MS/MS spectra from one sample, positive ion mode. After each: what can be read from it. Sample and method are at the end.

spec = Spectrum(spectrum="S1", charge="1+", prec_mz=486.3644, m_z=[80.9484, 91.0545, 91.9202, 103.0757, 109.0652, 110.0601, 115.0756, 117.0911, 125.0968, 135.0809, 161.1170, 175.1328, 227.0839, 233.1749, 398.1769, 450.2224, 469.1767, 469.3333], intensity=[0.09, 0.10, 0.07, 1.00, 0.08, 0.28, 0.15, 0.78, 0.09, 0.33, 0.53, 0.29, 0.16, 0.12, 0.15, 0.08, 0.08, 0.14], label=["", "C7H7+", "", "C5H11O2+", "C7H9O+", "", "C6H11O2+", "C6H13O2+", "C8H13O+", "C9H11O+", "C8H17O3+", "C9H19O3+", "", "C12H25O4+", "", "", "", ""])
Annotation: Composition C23H52NO9+; not identified further. It comes off at 5.1 min.

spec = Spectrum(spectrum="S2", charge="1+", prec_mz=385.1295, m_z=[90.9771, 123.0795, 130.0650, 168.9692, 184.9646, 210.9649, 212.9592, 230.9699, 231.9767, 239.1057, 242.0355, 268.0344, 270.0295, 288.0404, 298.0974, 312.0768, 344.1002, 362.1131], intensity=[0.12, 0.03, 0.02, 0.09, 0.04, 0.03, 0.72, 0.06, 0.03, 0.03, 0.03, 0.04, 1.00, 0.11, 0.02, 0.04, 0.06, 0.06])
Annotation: No confident match or formula. It comes off at 4.4 min.

spec = Spectrum(spectrum="S3", charge="1+", prec_mz=222.1127, m_z=[87.0446, 111.9686, 121.0649, 122.0682, 138.0912, 143.0728, 149.1072, 163.0752, 180.1018, 222.1119], intensity=[0.07, 0.02, 1.00, 0.04, 0.05, 0.04, 0.08, 0.25, 0.48, 0.22], label=["C4H7O2+", "", "C8H9O+", "", "C8H12NO+ loss of C4H4O2", "", "", "C10H11O2+ loss of C2H5NO", "C10H14NO2+ loss of C2H2O", "precursor"])
Annotation: Composition C12H16NO3+; not identified further. It comes off at 4.1 min.

spec = Spectrum(spectrum="S4", charge="1+", prec_mz=284.1859, m_z=[102.1282, 111.0443, 113.0600, 121.0650, 123.0805, 130.0653, 131.0689, 146.0598, 147.0440, 154.0650, 163.0387, 170.0598, 176.0708, 203.1429, 221.0809, 231.1383, 249.1483, 284.1828], intensity=[0.09, 0.08, 0.06, 0.37, 0.05, 0.68, 0.09, 0.07, 1.00, 0.08, 0.18, 0.06, 0.05, 0.05, 0.06, 0.09, 0.14, 0.13], label=["", "C6H7O2+", "C6H9O2+", "C8H9O+", "C8H11O+", "", "", "", "C9H7O2+", "C11H8N+", "", "", "", "C14H19O+ loss of CH7NO3", "", "C15H19O2+ loss of 2 H2O + NH3", "C15H21O3+ loss of H2O + NH3", "precursor"])
Annotation: Composition C15H26NO4+; not identified further. It comes off at 4.6 min.

spec = Spectrum(spectrum="S5", charge="1+", prec_mz=305.2430, m_z=[88.0762, 90.9771, 114.0917, 132.1020, 144.1021, 200.1645, 227.1174, 253.8808, 305.2437], intensity=[0.04, 0.02, 0.07, 1.00, 0.02, 0.50, 0.02, 0.04, 0.20], label=["", "", "C6H12NO+", "C6H14NO2+", "", "C11H22NO2+", "", "", "precursor"])
Annotation: C15H33N2O4+; most likely C15H32N2O4 as [M+H]+. No structure assigned. Class: Carboxylic acids and derivatives. It comes off at 4.0 min.

spec = Spectrum(spectrum="S6", charge="1+", prec_mz=306.1209, m_z=[96.0447, 120.0571, 121.0650, 132.1020, 133.1056, 138.0912, 187.0750, 194.1179, 200.1643, 201.1677, 215.0703, 232.0974, 250.1072, 277.8928, 278.0670, 288.1213, 288.1946, 306.1209], intensity=[0.02, 0.02, 0.10, 0.09, 0.06, 0.03, 0.02, 0.03, 0.02, 0.05, 0.10, 0.04, 0.05, 0.02, 0.01, 0.04, 0.01, 1.00], label=["C5H6NO+", "C8H8O+•", "C8H9O+", "", "", "C8H12NO+", "C12H11O2+", "", "", "", "C14H10NNa+•", "C14H13N2Na+•", "C14H15N2NaO+•", "", "", "", "", "precursor"])
Annotation: cyclo(L-Trp-L-Pro), O=C1NC(Cc2c[nH]c3ccccc23)C(=O)N2CCCC12 or a close isomer (C16H17N3O2, [M+Na]+). Class: Carboxylic acids and derivatives. This ion alone may not settle the call. It comes off at 4.0 min.

spec = Spectrum(spectrum="S7", charge="1+", prec_mz=286.1436, m_z=[101.0601, 113.0599, 120.0809, 123.0805, 130.0654, 146.0598, 158.0603, 169.1217, 171.0438, 171.0802, 188.1072, 195.0801, 213.0908, 230.1175, 244.1332, 245.1283, 251.1644, 286.1432], intensity=[0.13, 0.14, 0.25, 0.17, 0.09, 0.09, 0.10, 0.10, 0.07, 0.21, 0.15, 0.06, 1.00, 0.33, 0.37, 0.50, 0.07, 0.15], label=["C5H9O2+", "C6H9O2+", "C8H10N+", "C8H11O+", "C9H8N+", "C9H8NO+", "C10H8NO+", "", "C11H7O2+", "C12H11O+", "C12H14NO+ loss of C5H6O2", "C14H11O+ loss of C3H9NO2", "C14H13O2+ loss of C3H7NO", "C14H16NO2+ loss of C3H4O", "C15H18NO2+ loss of C2H2O", "", "", "precursor"])
Annotation: Composition C17H20NO3+; not identified further. It comes off at 4.8 min.

spec = Spectrum(spectrum="S8", charge="1+", prec_mz=394.1765, m_z=[95.0496, 111.0443, 121.0649, 130.0650, 157.0759, 160.0753, 169.0757, 180.0807, 210.0910, 217.0971, 222.0912, 223.0991, 224.1066, 254.1286, 266.1284, 282.1235, 294.1232, 376.1653], intensity=[0.40, 0.10, 0.17, 0.04, 0.11, 0.03, 0.04, 0.27, 0.08, 0.09, 0.10, 0.25, 0.15, 0.17, 0.07, 1.00, 0.19, 0.30], label=["C6H7O+", "C6H7O2+", "C8H9O+", "C9H8N+", "C10H9N2+", "", "C11H9N2+", "C13H10N+", "C14H12NO+", "C12H13N2O2+", "C15H12NO+", "C15H13NO+•", "C15H14NO+", "C15H16N3O+", "C16H16N3O+", "C16H16N3O2+", "C17H16N3O2+", "C22H22N3O3+ loss of H2O"])
Annotation: C22H24N3O4+; most likely C22H23N3O4 as [M+H]+. No structure assigned. It comes off at 4.6 min.

spec = Spectrum(spectrum="S9", charge="1+", prec_mz=369.1814, m_z=[121.0649, 132.0443, 132.0808, 133.0648, 144.0806, 150.0913, 160.0756, 172.0755, 178.0861, 190.0861, 192.1017, 210.1123, 274.1223, 292.1329, 333.1591, 351.1701], intensity=[0.14, 0.03, 0.08, 0.08, 0.02, 0.18, 1.00, 0.05, 0.41, 0.04, 0.29, 0.08, 0.02, 0.06, 0.03, 0.23], label=["C8H9O+", "", "C9H10N+", "C9H9O+", "", "C9H12NO+", "C10H10NO+", "C11H10NO+", "C10H12NO2+", "", "C11H14NO2+", "C11H16NO3+", "", "C19H18NO2+ loss of C2H7NO2", "", "C21H23N2O3+ loss of H2O"])
Annotation: C21H25N2O4+; most likely C21H24N2O4 as [M+H]+. No structure assigned. It comes off at 4.6 min.

spec = Spectrum(spectrum="S10", charge="1+", prec_mz=298.1796, m_z=[91.0547, 105.0702, 107.0494, 119.0493, 119.0859, 129.0700, 133.0645, 143.0855, 147.0800, 156.0445, 203.1429, 257.1023, 298.1797], intensity=[1.00, 0.05, 0.21, 0.21, 0.02, 0.03, 0.04, 0.03, 0.02, 0.02, 0.23, 0.02, 0.54], label=["C7H7+", "C8H9+", "C7H7O+", "C8H7O+", "", "", "", "", "", "", "C14H19O+ loss of C5H5NO", "", "precursor"])
Annotation: Composition C19H24NO2+; not identified further. It comes off at 5.1 min.

spec = Spectrum(spectrum="S11", charge="1+", prec_mz=567.2711, m_z=[130.0651, 132.0807, 153.0657, 159.0915, 170.0599, 284.1390], intensity=[1.00, 0.08, 0.02, 0.02, 0.11, 0.82], label=["C9H8N+", "C9H10N+", "", "", "C11H8NO+", "C16H18N3O2+"])
Annotation: Composition C32H35N6O4+; not identified further. Class: Carboxylic acids and derivatives. It comes off at 4.0 min.

spec = Spectrum(spectrum="S12", charge="1+", prec_mz=344.1494, m_z=[98.9845, 117.0334, 126.0551, 145.0283, 151.0754, 177.0546, 219.1742], intensity=[0.03, 0.03, 0.05, 0.27, 0.05, 1.00, 0.16], label=["", "C8H5O+", "", "C9H5O2+", "C9H11O2+", "C10H9O3+", ""])
Annotation: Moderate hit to n-feruloyl-3-methoxytyramine, COc1cc(C=CC(O)=NCCc2ccc(O)c(OC)c2)ccc1O; C19H21NO5 as [M+H]+. The formula is firmer than the structure. The isomer Feruloyl O-methyldopamine (COc1ccc(CCNC(=O)C=Cc2ccc(O)c(OC)c2)cc1O) fits about as well. Compound class: Phenylpropanoids and polyketides > Cinnamic acids and derivatives. It comes off at 4.7 min.

spec = Spectrum(spectrum="S13", charge="1+", prec_mz=290.2319, m_z=[81.0704, 99.0808, 107.0859, 109.1014, 121.0650, 125.0962, 127.0865, 127.1118, 133.1011, 139.1116, 143.1066, 145.1011, 151.1117, 155.1065, 197.0919, 201.1637, 219.1741, 237.1846], intensity=[0.12, 0.27, 0.10, 0.13, 0.11, 0.10, 0.10, 0.56, 0.27, 0.16, 0.19, 0.24, 0.86, 0.36, 0.15, 0.12, 0.14, 1.00], label=["C6H9+", "C6H11O+", "C8H11+", "C8H13+", "C8H9O+", "C8H13O+", "", "C8H15O+", "C10H13+", "C9H15O+", "C8H15O2+", "C11H13+", "C10H15O+", "C9H15O2+", "", "C15H21+ loss of H11NO4", "C15H23O+ loss of H9NO3", "C15H25O2+ loss of 2 H2O + NH3"])
Annotation: C15H32NO4+; most likely C15H28O4 as [M+NH4]+. No structure assigned. It comes off at 4.2 min.

spec = Spectrum(spectrum="S14", charge="1+", prec_mz=336.1595, m_z=[90.9771, 107.0495, 124.0758, 213.0902, 230.1175, 336.1585], intensity=[0.02, 1.00, 0.45, 0.03, 0.61, 0.43], label=["", "C7H7O+", "C7H10NO+", "", "C14H16NO2+", "precursor"])
Annotation: Composition C21H22NO3+; not identified further. It comes off at 4.2 min.

spec = Spectrum(spectrum="S15", charge="1+", prec_mz=272.1275, m_z=[130.0652, 139.0752, 144.0446, 158.0600, 171.0440, 171.0804, 177.1274, 179.1063, 185.0961, 188.1070, 195.0800, 195.1379, 197.1173, 198.9755, 213.0909, 230.1174, 237.1484, 272.1286], intensity=[0.06, 0.03, 0.05, 0.20, 0.08, 0.39, 0.04, 0.05, 0.03, 0.18, 0.07, 0.11, 0.04, 0.05, 1.00, 0.79, 0.08, 0.14], label=["C9H8N+", "", "C9H6NO+", "C10H8NO+", "C11H7O2+", "C12H11O+", "", "C11H15O2+ loss of C5H3NO", "", "C12H14NO+ loss of C4H4O2", "C14H11O+ loss of C2H7NO2", "", "", "", "C14H13O2+ loss of C2H5NO", "C14H16NO2+ loss of C2H2O", "", "precursor"])
Annotation: Composition C16H18NO3+; not identified further. It comes off at 4.4 min.

spec = Spectrum(spectrum="S16", charge="1+", prec_mz=237.1848, m_z=[81.0705, 90.9771, 105.0701, 107.0858, 109.0652, 109.1018, 123.1170, 125.0962, 127.1119, 133.1012, 143.1065, 145.1012, 151.1117, 155.1067, 172.9776, 192.1014, 213.9230, 237.1850], intensity=[0.19, 0.19, 0.18, 0.15, 0.21, 0.17, 0.14, 0.16, 0.69, 0.43, 0.14, 0.29, 1.00, 0.27, 0.22, 0.20, 0.19, 0.14], label=["C6H9+", "", "C8H9+", "C8H11+", "C7H9O+", "C8H13+", "C9H15+", "C8H13O+", "C8H15O+", "C10H13+", "C8H15O2+ loss of C7H10", "", "C10H15O+ loss of C5H10O", "C9H15O2+ loss of C6H10", "", "", "", "precursor"])
Annotation: Composition C15H25O2+; not identified further. It comes off at 4.4 min.

spec = Spectrum(spectrum="S17", charge="1+", prec_mz=383.1957, m_z=[121.0650, 132.0444, 132.0807, 133.0650, 144.0806, 150.0913, 160.0756, 172.0755, 178.0862, 190.0861, 206.1176, 219.1741, 224.1281, 274.1221, 292.1332, 347.1754, 365.1858], intensity=[0.13, 0.04, 0.08, 0.07, 0.02, 0.23, 1.00, 0.05, 0.37, 0.04, 0.20, 0.03, 0.14, 0.02, 0.10, 0.03, 0.23], label=["C8H9O+", "", "C9H10N+", "C9H9O+", "", "C9H12NO+", "C10H10NO+", "C11H10NO+", "C10H12NO2+", "", "C12H16NO2+", "", "C12H18NO3+", "", "C19H18NO2+ loss of C3H9NO2", "", "C22H25N2O3+ loss of H2O"])
Annotation: C22H27N2O4+; most likely C22H26N2O4 as [M+H]+. No structure assigned. It comes off at 4.9 min.

spec = Spectrum(spectrum="S18", charge="1+", prec_mz=265.0970, m_z=[83.0612, 130.0653, 165.0908, 209.1075, 237.1024, 265.0967], intensity=[0.03, 1.00, 0.03, 0.10, 0.07, 0.11], label=["", "C9H8N+", "", "C14H13N2+ loss of C2O2", "C15H13N2O+ loss of CO", "precursor"])
Annotation: Tentative composition C16H13N2O2+. It comes off at 4.5 min.

spec = Spectrum(spectrum="S19", charge="1+", prec_mz=256.1544, m_z=[86.0606, 90.9770, 109.0651, 111.0443, 111.0807, 113.0600, 121.1014, 123.0805, 149.0233, 163.0389, 175.1117, 193.1223, 207.0762, 221.0821, 221.1169, 239.1276, 256.1524], intensity=[0.02, 0.03, 0.09, 1.00, 0.48, 0.04, 0.14, 0.04, 0.04, 0.23, 0.04, 0.29, 0.02, 0.05, 0.13, 0.47, 0.06], label=["", "", "C7H9O+", "C6H7O2+", "C7H11O+", "C6H9O2+", "C9H13+", "", "", "", "C12H15O+ loss of CH7NO3", "C12H17O2+ loss of CH5NO2", "", "", "C13H17O3+ loss of H2O + NH3", "C13H19O4+ loss of NH3", "precursor"])
Annotation: C13H22NO4+; most likely C13H18O4 as [M+NH4]+. No structure assigned. It comes off at 4.6 min.

spec = Spectrum(spectrum="S20", charge="1+", prec_mz=314.1374, m_z=[93.0704, 117.0547, 121.0649, 137.0708, 145.0284, 163.0390, 177.0546, 251.1634, 314.1368], intensity=[0.03, 0.04, 0.28, 0.05, 0.27, 0.04, 1.00, 0.03, 0.25], label=["C7H9+", "", "C8H9O+", "", "C9H5O2+", "", "C10H9O3+ feruloyl acylium", "", "precursor"])
Annotation: Level 2: feruloyltyramine | C18H19NO4 | [M+H]+ | COc1cc(C=CC(=O)NCCc2ccc(O)cc2)ccc1O. (Phenols). It comes off at 4.7 min.

spec = Spectrum(spectrum="S21", charge="1+", prec_mz=415.3047, m_z=[81.0705, 91.0547, 93.0703, 95.0859, 107.0858, 121.1013, 127.1119, 133.1012, 143.1066, 147.1167, 155.1066, 165.1274, 173.1324, 183.1382, 191.1428, 209.1535, 343.2629, 361.2733], intensity=[0.34, 0.83, 0.34, 0.43, 0.71, 0.62, 0.79, 0.56, 0.32, 0.33, 0.52, 0.48, 1.00, 0.33, 0.66, 0.99, 0.63, 0.73], label=["C6H9+", "C7H7+", "C7H9+", "C7H11+", "C8H11+", "C9H13+", "C8H15O+", "C10H13+", "C8H15O2+", "C11H15+", "C9H15O2+", "C11H17O+", "C13H17+", "C11H19O2+", "C13H19O+", "C13H21O2+", "C23H35O2+ loss of H8O4", "C23H37O3+ loss of 3 H2O"])
Annotation: Tentative composition C23H43O6+. It comes off at 4.8 min.

spec = Spectrum(spectrum="S22", charge="1+", prec_mz=339.2527, m_z=[81.0704, 93.0704, 107.0859, 109.0651, 123.0806, 125.0962, 127.1118, 133.1012, 141.0909, 151.1117, 155.1066, 165.1273, 183.1381, 193.1586, 199.1480, 221.1535, 303.2316, 321.2426], intensity=[0.20, 0.15, 0.21, 0.20, 0.15, 0.25, 0.39, 0.32, 0.19, 1.00, 0.21, 0.28, 0.17, 0.37, 0.20, 0.58, 0.36, 0.21], label=["C6H9+", "C7H9+", "C8H11+", "C7H9O+", "C8H11O+", "C8H13O+", "C8H15O+", "C10H13+", "C8H13O2+", "C10H15O+", "C9H15O2+", "C11H17O+", "C11H19O2+", "C13H21O+", "", "C14H21O2+", "C20H31O2+ loss of 2 H2O", "C20H33O3+ loss of H2O"])
Annotation: Composition C20H35O4+; not identified further. It comes off at 5.0 min.

spec = Spectrum(spectrum="S23", charge="1+", prec_mz=230.1750, m_z=[83.0861, 85.0654, 107.0858, 109.1014, 111.0807, 119.0857, 121.1013, 135.1168, 137.0961, 149.1324, 153.1273, 155.1065, 159.1169, 167.1429, 177.1273, 195.1379, 213.1484], intensity=[0.02, 0.03, 0.03, 0.06, 0.06, 0.07, 0.25, 0.06, 0.33, 0.20, 0.04, 0.02, 0.04, 0.03, 0.39, 1.00, 0.14], label=["C6H11+", "C5H9O+", "C8H11+", "C8H13+", "C7H11O+", "C9H11+", "C9H13+", "C10H15+ loss of C2H9NO3", "C9H13O+ loss of C3H11NO2", "C11H17+ loss of CH7NO3", "C10H17O+ loss of C2H7NO2", "C9H15O2+ loss of C3H9NO", "", "C11H19O+ loss of CH5NO2", "C12H17O+ loss of 2 H2O + NH3", "C12H19O2+ loss of H2O + NH3", "C12H21O3+ loss of NH3"])
Annotation: Level 3: related to the [M+NH4]+ ion of 2-((1S)-1-Hydroxypentyl)-4-methoxy-2,3-dihydropyran-6-one, CCCCC(O)C1CC(OC)=CC(=O)O1, with +CH2 -O (-1.9793 Da). So [M+NH4]+ of C12H20O3. The formula is firmer than the structure. It comes off at 5.0 min.

spec = Spectrum(spectrum="S24", charge="1+", prec_mz=236.1277, m_z=[121.0650, 138.0916, 163.0752, 177.1393, 180.1019, 194.1175, 236.1275], intensity=[1.00, 0.04, 0.27, 0.03, 0.48, 0.03, 0.30], label=["C8H9O+", "C8H12NO+ loss of C5H6O2", "C10H11O2+ loss of C3H7NO", "", "C10H14NO2+ loss of C3H4O", "", "precursor"])
Annotation: C13H18NO3+; most likely C13H17NO3 as [M+H]+. No structure assigned. Class: Phenol esters. It comes off at 4.5 min.
Possible structures for C13H17NO3 [M+H]+ (probability): CCC(=O)NCCc1ccc(OC(C)=O)cc1 (in silico), p=12%; something else, p=88%

spec = Spectrum(spectrum="S25", charge="1+", prec_mz=302.1974, m_z=[101.0599, 120.0809, 121.0650, 121.1011, 123.0806, 139.1116, 144.0443, 167.1065, 191.1066, 199.1327, 209.1171, 224.8979, 231.1378, 237.9084, 249.1484, 261.1245, 267.1587, 278.9818], intensity=[0.07, 0.07, 0.15, 0.09, 0.11, 0.07, 0.09, 0.09, 0.08, 0.06, 0.69, 0.08, 0.07, 0.11, 0.28, 0.14, 1.00, 0.07], label=["C5H9O2+", "", "C8H9O+", "C9H13+", "C8H11O+", "C9H15O+", "", "C10H15O2+", "C12H15O2+", "C11H19O3+", "C12H17O3+ loss of C3H11NO2", "", "C15H19O2+ loss of H9NO3", "", "C15H21O3+ loss of 2 H2O + NH3", "", "C15H23O4+ loss of H2O + NH3", ""])
Annotation: C15H28NO5+; most likely C15H24O5 as [M+NH4]+. No structure assigned. It comes off at 4.1 min.

spec = Spectrum(spectrum="S26", charge="1+", prec_mz=311.1393, m_z=[82.0658, 83.0495, 85.0653, 97.0654, 101.0601, 110.0604, 111.0810, 123.0806, 125.0597, 125.0963, 132.0809, 134.0600, 152.0706, 160.0757, 257.1538, 293.1285, 293.1736, 311.1417], intensity=[0.04, 0.07, 0.03, 0.03, 0.05, 0.30, 0.03, 0.07, 0.05, 0.03, 0.03, 0.07, 1.00, 0.66, 0.03, 0.04, 0.04, 0.07], label=["", "C5H7O+", "", "", "C5H9O2+", "C6H8NO+", "", "C8H11O+", "C7H9O2+", "", "", "C8H8NO+", "C8H10NO2+", "C10H10NO+", "", "C18H17N2O2+ loss of H2O", "", "precursor"])
Annotation: C18H19N2O3+; most likely C18H18N2O3 as [M+H]+. No structure assigned. It comes off at 4.6 min.

spec = Spectrum(spectrum="S27", charge="1+", prec_mz=274.2376, m_z=[81.0704, 93.0703, 95.0860, 105.0702, 107.0858, 109.1015, 119.0857, 121.1013, 123.1169, 133.1012, 135.1168, 147.1167, 149.1325, 161.1323, 165.1273, 175.1481, 203.1794, 221.1901], intensity=[1.00, 0.24, 0.55, 0.32, 0.53, 0.53, 0.37, 0.35, 0.39, 0.31, 0.29, 0.56, 0.27, 0.18, 0.18, 0.18, 0.36, 0.30], label=["C6H9+", "C7H9+", "C7H11+", "C8H9+", "C8H11+", "C8H13+", "C9H11+", "C9H13+", "C9H15+", "C10H13+", "C10H15+", "C11H15+", "C11H17+", "C12H17+", "", "C13H19+ loss of C2H13NO3", "C15H23+ loss of H9NO3", "C15H25O+ loss of 2 H2O + NH3"])
Annotation: C15H32NO3+; most likely C15H28O3 as [M+NH4]+. No structure assigned. It comes off at 5.2 min.

spec = Spectrum(spectrum="S28", charge="1+", prec_mz=274.1075, m_z=[95.0132, 97.0652, 128.0625, 132.0806, 143.0854, 144.0809, 146.0600, 160.0756, 171.0803, 172.0757, 178.0863, 187.0754, 190.0862, 215.0702, 228.1015, 232.0968, 256.1330, 274.1074], intensity=[0.73, 0.08, 0.05, 0.03, 0.07, 0.08, 0.12, 0.37, 0.02, 0.12, 0.08, 0.05, 0.35, 1.00, 0.07, 0.59, 0.53, 0.37], label=["C5H3O2+", "C6H9O+", "", "", "C11H11+", "C10H10N+", "C9H8NO+", "C10H10NO+", "", "C11H10NO+", "C10H12NO2+ loss of C5H4O2", "C12H11O2+ loss of C3H5NO2", "C11H12NO2+ loss of C4H4O2", "C13H11O3+ loss of C2H5NO", "C14H14NO2+ loss of CH2O2", "C13H14NO3+ loss of C2H2O", "", "precursor"])
Annotation: C15H16NO4+; most likely C15H15NO4 as [M+H]+. No structure assigned. It comes off at 5.0 min.

spec = Spectrum(spectrum="S29", charge="1+", prec_mz=283.2016, m_z=[150.0674, 165.0909, 182.1174, 221.1170, 238.1434], intensity=[0.04, 1.00, 0.29, 0.07, 0.54], label=["", "C10H13O2+", "C10H16NO2+", "", "C13H20NO3+ loss of C2H7N"])
Annotation: C15H27N2O3+; most likely C15H23NO3 as [M+NH4]+. No structure assigned. Class: Benzene and substituted derivatives. It comes off at 4.2 min.
Possible structures for C15H23NO3 [M+NH4]+ (probability): N-[2-(3,4-dimethoxyphenyl)ethyl]pentanamide, CCCCC(=O)NCCc1ccc(OC)c(OC)c1, p=34%; N-[2-(3,4-dimethoxyphenyl)ethyl]-3-methylbutanamide, COc1ccc(CCNC(=O)CC(C)C)cc1OC, p=6%; something else, p=60%

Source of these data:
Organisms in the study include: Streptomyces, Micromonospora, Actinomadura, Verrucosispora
Instrument: Q Exactive
Run details: material: bacterial culture crude extract; time: 7 days; medium: medium A1; strain: PTE-039; method: Q Exactive, C18, positive mode; extract: ethyl acetate
Study: Bacterial extracts from Spur Estremadura
